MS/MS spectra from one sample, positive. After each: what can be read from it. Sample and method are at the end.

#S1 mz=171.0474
91.0545 20 C7H7+ (CH4O2S lost)
92.0606 3
105.0699 7 C8H9+ (H2O2S lost)
107.0501 4 C7H7O+ (CH4OS lost)
107.0852 6 C8H11+ (O2S lost)
108.0551 6
108.0894 5
109.1007 3
111.0447 7 C6H7O2+ (C2H4S lost)
153.0914 4
171.0475 100 precursor
Assignment: Likely formula C8H10O2S ([M+H]+, ion C8H11O2S+). It comes off at 172 s.
Possible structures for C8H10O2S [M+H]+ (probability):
- methyl p-tolyl sulfone, Cc1ccc(S(C)(=O)=O)cc1 0.34
- 1-methyl-2-methylsulfonylbenzene, Cc1ccccc1S(C)(=O)=O 0.07
- something else 0.59

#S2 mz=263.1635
105.0695 51 C8H9+
107.0855 27 C8H11+
117.0702 27 C9H9+
119.0846 25 C9H11+
128.0615 27 C10H8+•
130.0775 28 C10H10+•
131.0858 59 C10H11+
133.0993 45
141.0687 23 C11H9+
142.0774 39 C11H10+•
143.0849 59 C11H11+
145.1014 100 C11H13+
147.0802 21 C10H11O+
147.1162 22 C11H15+
157.1005 46 C12H13+
159.1162 61 C12H15+
161.0961 42 C11H13O+
163.1115 28
171.1165 20 C13H15+ (C3H8O3 lost)
173.1311 29
185.0959 33 C13H13O+ (C3H10O2 lost)
185.1302 19
199.1491 51 C15H19+ (CH2O2 + H2O lost)
203.1427 28 C14H19O+ (C2H4O2 lost)
217.1581 22 C15H21O+ (CH2O2 lost)
227.1424 33 C16H19O+ (2 H2O lost)
245.1534 45 C16H21O2+ (H2O lost)
263.1656 24 precursor
Assignment: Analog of 2,3-dihydroaromaticin (C=C1C(=O)OC2CC(C)C3CCC(=O)C3(C)CC12); mass difference +14.0157, +CH2. Ion C16H23O3+, neutral C16H22O3. Probably one more CH2 (methylated form or homolog); the site is not known. The scaffold is a hypothesis. It comes off at 218 s.

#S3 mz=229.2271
130.0822 10
130.1581 100 C8H20N+ (C5H9NO lost)
131.1631 16
132.1652 5
156.1379 27 C9H18NO+ (C4H11N lost)
172.0943 5
229.2271 87 precursor
Assignment: Likely formula C13H28N2O ([M+H]+, ion C13H29N2O+). It comes off at 258 s.
Possible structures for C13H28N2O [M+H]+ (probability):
- 1,1,3-tributylurea, CCCCNC(=O)N(CCCC)CCCC 0.14
- something else 0.86

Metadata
Source: Cyanobacteria
Acquired on: maXis
Study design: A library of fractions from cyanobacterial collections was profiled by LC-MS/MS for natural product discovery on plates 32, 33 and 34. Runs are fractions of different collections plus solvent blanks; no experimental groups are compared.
Project: Cyanobacteria Plate 32 33 34
